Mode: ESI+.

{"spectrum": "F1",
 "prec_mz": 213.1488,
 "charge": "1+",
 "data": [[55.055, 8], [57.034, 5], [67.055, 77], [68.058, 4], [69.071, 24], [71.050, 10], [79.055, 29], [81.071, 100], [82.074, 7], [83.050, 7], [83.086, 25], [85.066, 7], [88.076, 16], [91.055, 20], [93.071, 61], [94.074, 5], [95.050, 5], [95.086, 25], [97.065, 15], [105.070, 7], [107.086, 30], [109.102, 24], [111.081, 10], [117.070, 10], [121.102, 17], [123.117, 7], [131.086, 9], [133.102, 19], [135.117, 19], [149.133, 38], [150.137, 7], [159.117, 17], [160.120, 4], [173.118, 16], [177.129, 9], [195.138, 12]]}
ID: Ion formula C12H21O3+; adduct and structure open. Eluted at 16.2 min.
Peaks: 55.055 = C4H7+; 57.034 = C3H5O+; 67.055 = C5H7+; 69.071 = C5H9+; 71.050 = C4H7O+; 79.055 = C6H7+; 81.071 = C6H9+; 83.050 = C5H7O+; 83.086 = C6H11+; 85.066 = C5H9O+; 91.055 = C7H7+; 93.071 = C7H9+; 95.050 = C6H7O+; 95.086 = C7H11+; 97.065 = C6H9O+; 105.070 = C8H9+; 107.086 = C8H11+; 109.102 = C8H13+; 111.081 = C7H11O+; 117.070 = C9H9+; 121.102 = C9H13+; 123.117 = C9H15+; 131.086 = C10H11+; 133.102 = C10H13+; 135.117 = C10H15+; 149.133 = C11H17+; 159.117 = C12H15+; 173.118 = C9H17O3+; 177.129 = C12H17O+; 195.138 = C12H19O2+
Ranked candidates for C12H22O4 [M+H-H2O]+: Dodecanedioic acid, O=C(O)CCCCCCCCCCC(=O)O: 0.13; something else: 0.87

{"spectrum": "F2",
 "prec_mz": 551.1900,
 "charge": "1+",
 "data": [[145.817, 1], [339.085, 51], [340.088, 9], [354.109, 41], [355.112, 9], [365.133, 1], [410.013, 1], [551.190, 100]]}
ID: C28H32NaO10+; most likely C28H32O10 as [M+Na]+. No structure assigned. Eluted at 16.4 min.
Peaks: 339.085 = C17H16NaO6+; 354.109 = C18H19NaO6+•; 551.190 = precursor
Ranked candidates for C28H32O10 [M+Na]+: COc1cc(C(O)C(CO)Oc2c(OC)cc(C=Cc3cc(OC)c(O)c(OC)c3)cc2OC)ccc1O (in silico): 0.14; COc1ccc2c(c1)C(CO)C(c1cc(OC)c(OC(CO)C(O)c3ccc(O)c(OC)c3)c(OC)c1)O2: 0.09; something else: 0.77

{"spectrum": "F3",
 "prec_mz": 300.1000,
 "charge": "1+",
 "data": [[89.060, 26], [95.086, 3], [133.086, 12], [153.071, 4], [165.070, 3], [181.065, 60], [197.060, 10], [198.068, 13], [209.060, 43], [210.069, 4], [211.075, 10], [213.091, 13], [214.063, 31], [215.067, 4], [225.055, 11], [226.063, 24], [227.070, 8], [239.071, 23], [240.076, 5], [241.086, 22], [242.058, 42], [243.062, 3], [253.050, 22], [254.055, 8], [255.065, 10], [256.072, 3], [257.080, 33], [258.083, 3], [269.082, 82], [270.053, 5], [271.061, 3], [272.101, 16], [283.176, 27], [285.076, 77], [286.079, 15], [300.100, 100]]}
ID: Not annotated. Eluted at 16.3 min.

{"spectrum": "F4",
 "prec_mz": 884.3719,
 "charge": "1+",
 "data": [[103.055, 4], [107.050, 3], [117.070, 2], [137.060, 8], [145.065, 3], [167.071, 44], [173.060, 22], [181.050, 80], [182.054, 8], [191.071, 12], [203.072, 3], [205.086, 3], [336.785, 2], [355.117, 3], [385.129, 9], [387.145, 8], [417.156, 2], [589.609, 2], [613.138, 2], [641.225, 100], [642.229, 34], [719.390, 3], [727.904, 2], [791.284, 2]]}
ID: No confident match or formula. Eluted at 15.9 min.

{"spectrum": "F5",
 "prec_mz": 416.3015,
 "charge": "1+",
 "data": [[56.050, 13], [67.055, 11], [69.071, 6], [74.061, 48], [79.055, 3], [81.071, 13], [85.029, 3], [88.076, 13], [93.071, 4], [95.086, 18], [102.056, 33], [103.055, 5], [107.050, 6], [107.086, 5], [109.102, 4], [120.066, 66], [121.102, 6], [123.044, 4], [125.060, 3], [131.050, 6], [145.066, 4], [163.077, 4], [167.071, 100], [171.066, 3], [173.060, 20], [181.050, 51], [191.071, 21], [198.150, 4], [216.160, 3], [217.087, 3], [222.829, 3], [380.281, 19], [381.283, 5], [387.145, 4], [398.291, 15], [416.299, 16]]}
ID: C22H42NO6+; most likely C22H41NO6 as [M+H]+. No structure assigned. Eluted at 16.0 min.
Peaks: 56.050 = C3H6N+; 67.055 = C5H7+; 69.071 = C5H9+; 74.061 = C3H8NO+; 81.071 = C6H9+; 88.076 = C4H10NO+; 95.086 = C7H11+; 102.056 = C4H8NO2+; 103.055 = C8H7+; 107.050 = C7H7O+; 107.086 = C8H11+; 109.102 = C8H13+; 120.066 = C4H10NO3+; 121.102 = C9H13+; 131.050 = C9H7O+; 163.077 = C10H11O2+; 167.071 = C9H11O3+; 173.060 = C11H9O2+; 181.050 = C9H9O4+; 191.071 = C11H11O3+; 198.150 = C11H20NO2+; 380.281 = C22H38NO4+; 398.291 = C22H40NO5+; 416.299 = precursor

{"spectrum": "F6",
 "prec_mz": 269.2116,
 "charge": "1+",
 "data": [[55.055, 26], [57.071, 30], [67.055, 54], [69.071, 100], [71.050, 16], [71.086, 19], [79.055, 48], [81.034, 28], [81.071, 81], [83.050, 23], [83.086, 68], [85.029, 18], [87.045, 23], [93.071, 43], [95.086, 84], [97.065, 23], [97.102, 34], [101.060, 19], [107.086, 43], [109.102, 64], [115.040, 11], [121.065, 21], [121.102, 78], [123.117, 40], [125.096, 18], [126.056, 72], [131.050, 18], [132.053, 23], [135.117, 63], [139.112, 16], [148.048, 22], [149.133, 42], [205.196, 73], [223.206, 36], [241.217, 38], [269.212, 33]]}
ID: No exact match. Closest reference: MG 16:1 ([M+H-H2O]+ 311.2581), shifted by -42.0470 (-C3H6). That gives C16H29O3+. The formula is firmer than the structure. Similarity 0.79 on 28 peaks. Eluted at 16.1 min.
Peaks: 55.055 = C4H7+; 57.071 = C4H9+; 67.055 = C5H7+; 69.071 = C5H9+; 71.050 = C4H7O+; 71.086 = C5H11+; 79.055 = C6H7+; 81.071 = C6H9+; 83.050 = C5H7O+; 83.086 = C6H11+; 87.045 = C4H7O2+; 93.071 = C7H9+; 95.086 = C7H11+; 97.065 = C6H9O+; 97.102 = C7H13+; 101.060 = C5H9O2+; 107.086 = C8H11+; 109.102 = C8H13+; 121.102 = C9H13+; 123.117 = C9H15+; 125.096 = C8H13O+; 135.117 = C10H15+; 139.112 = C9H15O+; 149.133 = C11H17+; 269.212 = precursor

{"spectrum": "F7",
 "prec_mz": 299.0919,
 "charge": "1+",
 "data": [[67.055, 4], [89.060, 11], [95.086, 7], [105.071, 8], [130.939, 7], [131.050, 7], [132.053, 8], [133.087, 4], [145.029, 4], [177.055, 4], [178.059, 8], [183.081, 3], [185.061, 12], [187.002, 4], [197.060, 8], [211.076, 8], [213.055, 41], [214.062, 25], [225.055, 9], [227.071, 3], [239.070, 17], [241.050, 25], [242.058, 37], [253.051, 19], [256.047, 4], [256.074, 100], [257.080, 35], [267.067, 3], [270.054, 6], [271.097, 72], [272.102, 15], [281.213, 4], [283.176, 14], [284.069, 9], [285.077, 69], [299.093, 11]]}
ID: Ion formula C17H15O5+; adduct and structure open. Eluted at 16.3 min.
Peaks: 105.071 = C8H9+; 131.050 = C9H7O+; 185.061 = C12H9O2+; 197.060 = C13H9O2+; 211.076 = C14H11O2+; 213.055 = C13H9O3+; 225.055 = C14H9O3+; 241.050 = C14H9O4+; 253.051 = C15H9O4+; 256.074 = C15H12O4+•; 271.097 = C16H15O4+; 285.077 = C16H13O5+; 299.093 = precursor

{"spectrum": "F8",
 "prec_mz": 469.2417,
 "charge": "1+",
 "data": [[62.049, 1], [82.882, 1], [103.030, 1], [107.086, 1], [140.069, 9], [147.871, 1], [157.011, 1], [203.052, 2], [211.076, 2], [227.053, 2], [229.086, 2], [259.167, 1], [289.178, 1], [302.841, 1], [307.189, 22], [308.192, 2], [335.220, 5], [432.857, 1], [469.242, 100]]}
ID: No confident match or formula. Eluted at 16.1 min.

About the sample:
Species: Cyrtopodium glutiniferum
Mass spectrometer: Q Exactive Plus
Preparation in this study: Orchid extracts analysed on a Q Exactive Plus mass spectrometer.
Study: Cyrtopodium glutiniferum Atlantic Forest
